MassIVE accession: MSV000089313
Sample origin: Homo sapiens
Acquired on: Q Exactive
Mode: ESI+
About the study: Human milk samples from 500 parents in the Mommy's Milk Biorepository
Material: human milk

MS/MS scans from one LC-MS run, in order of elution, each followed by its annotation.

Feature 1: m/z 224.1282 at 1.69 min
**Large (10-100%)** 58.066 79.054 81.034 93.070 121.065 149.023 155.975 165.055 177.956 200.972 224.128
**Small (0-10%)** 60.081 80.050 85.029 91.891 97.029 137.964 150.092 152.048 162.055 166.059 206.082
Ion formula C12H18NO3+; adduct and structure open.
Peak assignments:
58.066: C3H8N+ (C9H10O3 lost)
60.081: C3H10N+ (C9H8O3 lost)
79.054: C6H7+ (C6H11NO3 lost)
80.050: C5H6N+ (C7H12O3 lost)
81.034: C5H5O+ (C7H13NO2 lost)
85.029: C4H5O2+ (C8H13NO lost)
93.070: C7H9+ (C5H9NO3 lost)
97.029: C5H5O2+ (C7H13NO lost)
121.065: C8H9O+ (C4H9NO2 lost)
150.092: C9H12NO+ (C3H6O2 lost)
152.048: C8H8O3+•
162.055: C9H8NO2+ (C3H10O lost)
165.055: C9H9O3+ (C3H9N lost)
224.128: precursor

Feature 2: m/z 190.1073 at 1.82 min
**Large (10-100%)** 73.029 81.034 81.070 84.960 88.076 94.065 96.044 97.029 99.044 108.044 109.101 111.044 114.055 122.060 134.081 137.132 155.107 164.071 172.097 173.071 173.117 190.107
Ion formula C8H16NO4+; adduct and structure open.
Peak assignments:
73.029: C3H5O2+ (C5H11NO2 lost)
81.034: C5H5O+ (C3H11NO3 lost)
81.070: C6H9+ (C2H7NO4 lost)
88.076: C4H10NO+ (C4H6O3 lost)
94.065: C6H8N+ (C2H8O4 lost)
96.044: C5H6NO+ (C3H10O3 lost)
97.029: C5H5O2+ (C3H11NO2 lost)
99.044: C5H7O2+ (C3H9NO2 lost)
108.044: C6H6NO+ (C2H10O3 lost)
111.044: C6H7O2+ (C2H9NO2 lost)
114.055: C5H8NO2+ (C3H8O2 lost)
122.060: C7H8NO+ (CH8O3 lost)
134.081: C5H12NO3+ (C3H4O lost)
172.097: C8H14NO3+ (H2O lost)
190.107: precursor

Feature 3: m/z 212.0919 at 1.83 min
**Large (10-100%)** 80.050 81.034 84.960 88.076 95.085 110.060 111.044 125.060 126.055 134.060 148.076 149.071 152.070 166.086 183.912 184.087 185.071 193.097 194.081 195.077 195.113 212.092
Ion formula C10H14NO4+; adduct and structure open.
Peak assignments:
80.050: C5H6N+ (C5H8O4 lost)
81.034: C5H5O+ (C5H9NO3 lost)
88.076: C4H10NO+ (C6H4O3 lost)
95.085: C7H11+ (C3H3NO4 lost)
110.060: C6H8NO+ (C4H6O3 lost)
111.044: C6H7O2+ (C4H7NO2 lost)
125.060: C7H9O2+ (C3H5NO2 lost)
126.055: C6H8NO2+ (C4H6O2 lost)
134.060: C8H8NO+ (C2H6O3 lost)
148.076: C9H10NO+ (CH2O2 + H2O lost)
152.070: C8H10NO2+ (C2H4O2 lost)
166.086: C9H12NO2+ (CH2O2 lost)
194.081: C10H12NO3+ (H2O lost)
212.092: precursor

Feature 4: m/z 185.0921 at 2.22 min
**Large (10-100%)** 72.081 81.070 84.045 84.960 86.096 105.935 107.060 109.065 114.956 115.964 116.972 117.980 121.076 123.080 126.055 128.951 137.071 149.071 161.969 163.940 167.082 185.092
Ion formula C8H13N2O3+; adduct and structure open.
Peak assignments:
72.081: C4H10N+ (C4H3NO3 lost)
81.070: C6H9+ (C2H4N2O3 lost)
84.045: C4H6NO+ (C4H7NO2 lost)
86.096: C5H12N+ (C3HNO3 lost)
107.060: C6H7N2+ (C2H6O3 lost)
109.065: C7H9O+ (CH4N2O2 lost)
121.076: C7H9N2+ (CH2O2 + H2O lost)
126.055: C6H8NO2+ (C2H5NO lost)
137.071: C7H9N2O+ (CH4O2 lost)
149.071: C8H9N2O+ (2 H2O lost)
167.082: C8H11N2O2+ (H2O lost)
185.092: precursor
Chance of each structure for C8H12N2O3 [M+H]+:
4-pyrazin-2-ylbutane-1,2,3-triol, OCC(O)C(O)Cc1cnccn1 (0.22)
3-[3-(hydroxymethyl)pyrazin-2-yl]propane-1,2-diol, OCc1nccnc1CC(O)CO (0.06)
something else (0.72)

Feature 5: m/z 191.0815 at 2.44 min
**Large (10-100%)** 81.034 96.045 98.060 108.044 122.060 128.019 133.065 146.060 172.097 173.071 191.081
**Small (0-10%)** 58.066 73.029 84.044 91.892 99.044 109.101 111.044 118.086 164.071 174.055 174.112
Ion formula C10H11N2O2+; adduct and structure open.
Peak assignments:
73.029: C3H5O2+ (C7H6N2 lost)
81.034: C5H5O+ (C5H6N2O lost)
84.044: C4H6NO+ (C6H5NO lost)
96.045: C5H6NO+ (C5H5NO lost)
98.060: C5H8NO+ (C5H3NO lost)
99.044: C5H7O2+ (C5H4N2 lost)
108.044: C6H6NO+ (C4H5NO lost)
111.044: C6H7O2+ (C4H4N2 lost)
122.060: C7H8NO+ (C3H3NO lost)
133.065: C9H9O+ (CH2N2O lost)
146.060: C9H8NO+ (CH3NO lost)
164.071: C9H10NO2+ (HCN lost)
173.071: C10H9N2O+ (H2O lost)
174.055: C10H8NO2+ (NH3 lost)
191.081: precursor

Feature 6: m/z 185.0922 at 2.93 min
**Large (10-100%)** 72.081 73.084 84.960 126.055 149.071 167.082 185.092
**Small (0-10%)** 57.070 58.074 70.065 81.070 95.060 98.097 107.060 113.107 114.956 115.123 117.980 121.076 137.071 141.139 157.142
Ion formula C8H13N2O3+; adduct and structure open.
Peak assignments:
57.070: C4H9+ (C4H4N2O3 lost)
70.065: C4H8N+ (C4H5NO3 lost)
72.081: C4H10N+ (C4H3NO3 lost)
98.097: C6H12N+ (C2HNO3 lost)
107.060: C6H7N2+ (C2H6O3 lost)
113.107: C6H13N2+ (C2O3 lost)
121.076: C7H9N2+ (CH2O2 + H2O lost)
126.055: C6H8NO2+ (C2H5NO lost)
137.071: C7H9N2O+ (CH4O2 lost)
149.071: C8H9N2O+ (2 H2O lost)
167.082: C8H11N2O2+ (H2O lost)
185.092: precursor
Chance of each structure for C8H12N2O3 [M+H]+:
4-pyrazin-2-ylbutane-1,2,3-triol, OCC(O)C(O)Cc1cnccn1 (0.14)
something else (0.86)

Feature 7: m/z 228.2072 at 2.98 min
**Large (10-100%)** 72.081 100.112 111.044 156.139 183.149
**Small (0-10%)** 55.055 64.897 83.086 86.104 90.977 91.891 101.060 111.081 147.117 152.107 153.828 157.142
Ion formula C12H26N3O+; adduct and structure open.
Peak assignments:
55.055: C4H7+ (C8H19N3O lost)
72.081: C4H10N+ (C8H16N2O lost)
83.086: C6H11+ (C6H15N3O lost)
100.112: C6H14N+ (C6H12N2O lost)
111.081: C7H11O+ (C5H15N3 lost)
156.139: C9H18NO+ (C3H8N2 lost)
183.149: C10H19N2O+ (C2H7N lost)

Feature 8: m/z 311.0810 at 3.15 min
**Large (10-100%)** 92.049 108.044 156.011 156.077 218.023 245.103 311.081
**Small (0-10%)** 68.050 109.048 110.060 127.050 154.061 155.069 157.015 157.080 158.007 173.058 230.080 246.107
[M+H]+ of Sulfadimethoxine (C12H14N4O4S); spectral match. COc1cc(NS(=O)(=O)c2ccc(N)cc2)nc(OC)n1 Ambiguous: Sulfadoxine (COc1ncnc(NS(=O)(=O)c2ccc(N)cc2)c1OC) fits too.
Peak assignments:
92.049: C6H6N+
108.044: C6H6NO+
110.060: C6H8NO+
127.050: C5H7N2O2+ (C7H8N2O2S lost)
154.061: C6H8N3O2+ (C6H7NO2S lost)
156.011: C6H6NO2S+ (C6H9N3O2 lost)
156.077: C6H10N3O2+ (C6H5NO2S lost)
218.023: C6H8N3O4S+ (C6H7N lost)
245.103: C12H13N4O2+ (H2O2S lost)
311.081: precursor
